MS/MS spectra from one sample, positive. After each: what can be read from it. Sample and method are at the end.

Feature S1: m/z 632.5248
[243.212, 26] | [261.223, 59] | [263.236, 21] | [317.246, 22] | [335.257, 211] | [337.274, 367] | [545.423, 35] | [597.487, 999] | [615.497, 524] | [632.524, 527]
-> Fragments are those of a diacylglycerol. Mass fits DG 18:2_18:3, C39H66O5, as [M+NH4]+. RT = 7.0 min.
Peak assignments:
- 261.223 C18H29O+
- 335.257 C21H35O3+
- 337.274 C21H37O3+
- 597.487 C39H65O4+
- 615.497 C39H67O5+
- 632.524 precursor

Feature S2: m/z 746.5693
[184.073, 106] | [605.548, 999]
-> Ion formula C41H81NO8P+; adduct and structure open. Class: Glycerophospholipids. Estimated probability 0.99. RT = 7.4 min.
Peak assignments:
- 184.073 C5H15NO4P+
- 605.548 C39H73O4+

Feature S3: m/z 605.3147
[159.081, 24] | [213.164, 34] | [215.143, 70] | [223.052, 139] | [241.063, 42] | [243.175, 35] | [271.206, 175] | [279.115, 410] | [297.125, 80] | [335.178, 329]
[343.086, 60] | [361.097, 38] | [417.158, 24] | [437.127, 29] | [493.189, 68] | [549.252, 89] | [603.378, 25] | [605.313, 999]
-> [M+H]+ of C33H50O6P2. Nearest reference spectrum Bis (2,4-di-tert-butylphenyl) pentaerythritol diphosphite, CC(C)(C)c1ccc(OP2OCC3(CO2)COP(Oc2ccc(C(C)(C)C)cc2C(C)(C)C)OC3)c(C(C)(C)C)c1; the fit is partial, so an isomer is as likely. RT = 7.4 min.
Peak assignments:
- 159.081 C11H11O+
- 213.164 C16H21+
- 215.143 C15H19O+
- 223.052 C11H12O3P+
- 243.175 C17H23O+
- 271.206 C19H27O+
- 605.313 precursor

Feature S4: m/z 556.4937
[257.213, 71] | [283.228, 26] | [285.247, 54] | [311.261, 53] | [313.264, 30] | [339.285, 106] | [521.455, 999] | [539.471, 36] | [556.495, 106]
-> Ion C33H66NO5+, likely [M+NH4]+ of C33H62O5; structure open. Class: Glycerolipids. Estimated probability 0.98. RT = 7.0 min.
Peak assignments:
- 257.213 C15H29O3+
- 311.261 C19H35O3+
- 521.455 C33H61O4+
- 556.495 precursor

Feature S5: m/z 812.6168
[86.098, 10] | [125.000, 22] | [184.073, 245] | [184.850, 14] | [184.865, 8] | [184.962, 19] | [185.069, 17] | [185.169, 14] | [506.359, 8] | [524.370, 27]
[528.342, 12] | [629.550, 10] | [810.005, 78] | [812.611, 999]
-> phosphatidylcholine; PC 38:3; C46H86NO8P; [M+H]+. RT = 7.0 min.
Peak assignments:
- 125.000 C2H6O4P+
- 184.073 C5H15NO4P+
- 524.370 C26H55NO7P+
- 528.342 C28H51NO6P+
- 812.611 precursor

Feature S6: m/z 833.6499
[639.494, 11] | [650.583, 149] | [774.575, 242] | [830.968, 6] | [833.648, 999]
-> [M+Na]+ of SM 42:3;O2, C47H91N2O6P. Estimated probability 0.97. RT = 7.4 min.
Peak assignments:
- 774.575 C44H82NNaO6P+
- 833.648 precursor

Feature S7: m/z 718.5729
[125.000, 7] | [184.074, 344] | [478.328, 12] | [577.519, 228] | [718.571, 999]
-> Level 3: PC O-32:1 | C40H80NO7P | [M+H]+. Sum composition; the individual chains are not resolved. RT = 6.9 min.
Peak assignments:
- 184.074 C5H15NO4P+
- 577.519 C37H69O4+
- 718.571 precursor

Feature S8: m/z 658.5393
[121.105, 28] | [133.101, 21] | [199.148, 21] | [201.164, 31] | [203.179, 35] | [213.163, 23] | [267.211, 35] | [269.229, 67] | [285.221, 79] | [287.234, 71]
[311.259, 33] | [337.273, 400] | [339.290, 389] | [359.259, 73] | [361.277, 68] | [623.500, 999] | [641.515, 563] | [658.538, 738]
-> Level 3: DG 38:6 | C41H68O5 | [M+NH4]+. RT = 7.4 min.
Peak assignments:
- 269.229 C20H29+
- 285.221 C20H29O+
- 337.273 C21H37O3+
- 339.290 C21H39O3+
- 359.259 C23H35O3+
- 641.515 C41H69O5+
- 658.538 precursor

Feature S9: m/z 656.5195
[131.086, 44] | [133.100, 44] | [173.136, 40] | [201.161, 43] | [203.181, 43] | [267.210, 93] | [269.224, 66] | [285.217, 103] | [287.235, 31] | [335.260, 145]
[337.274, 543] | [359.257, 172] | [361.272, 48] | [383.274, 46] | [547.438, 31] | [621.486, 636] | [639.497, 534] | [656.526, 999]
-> Fragments are those of a diacylglycerol. Mass fits DG 18:2_20:5, C41H66O5, as [M+NH4]+. RT = 7.0 min.
Peak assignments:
- 131.086 C10H11+
- 203.181 C15H23+
- 267.210 C20H27+
- 335.260 C21H35O3+
- 337.274 C21H37O3+
- 359.257 C23H35O3+
- 361.272 C23H37O3+
- 547.438 C34H59O5+
- 621.486 C41H65O4+
- 639.497 C41H67O5+
- 656.526 precursor

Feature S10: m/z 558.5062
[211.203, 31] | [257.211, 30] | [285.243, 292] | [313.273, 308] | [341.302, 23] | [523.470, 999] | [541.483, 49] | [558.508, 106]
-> DG 14:0_16:0, C33H64O5, [M+NH4]+; diacylglycerol by its class-specific fragments. RT = 7.4 min.
Peak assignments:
- 285.243 C17H33O3+
- 313.273 C19H37O3+
- 523.470 C33H63O4+
- 541.483 C33H65O5+
- 558.508 precursor

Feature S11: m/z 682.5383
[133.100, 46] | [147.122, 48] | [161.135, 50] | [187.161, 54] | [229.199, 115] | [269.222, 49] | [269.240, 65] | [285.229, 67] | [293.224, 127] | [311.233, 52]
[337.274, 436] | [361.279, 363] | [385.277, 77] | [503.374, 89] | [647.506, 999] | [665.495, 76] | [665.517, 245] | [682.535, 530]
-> Level 4: C43H72NO5+. RT = 7.3 min.
Peak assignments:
- 133.100 C10H13+
- 337.274 C21H37O3+
- 361.279 C26H35N+•
- 385.277 C25H37O3+
- 503.374 C31H51O5+
- 647.506 C43H67O4+
- 665.517 C43H69O5+
- 682.535 precursor

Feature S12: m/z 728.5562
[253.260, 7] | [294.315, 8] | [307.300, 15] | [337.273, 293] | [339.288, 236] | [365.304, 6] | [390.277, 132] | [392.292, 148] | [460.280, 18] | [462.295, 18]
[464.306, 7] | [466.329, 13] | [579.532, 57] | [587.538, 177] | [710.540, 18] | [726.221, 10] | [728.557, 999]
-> Ion C41H79NO7P+, likely [M+H]+ of C41H78NO7P; structure open. Class: Glycerophospholipids. Estimated probability 0.98. RT = 7.3 min.
Peak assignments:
- 307.300 C21H39O+
- 337.273 C21H37O3+
- 339.288 C21H39O3+
- 392.292 C20H43NO4P+
- 460.280 C23H43NO6P+
- 466.329 C23H49NO6P+
- 587.538 C39H71O3+
- 728.557 precursor

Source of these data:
Run type: pooled QC
Method: positive ion mode
Data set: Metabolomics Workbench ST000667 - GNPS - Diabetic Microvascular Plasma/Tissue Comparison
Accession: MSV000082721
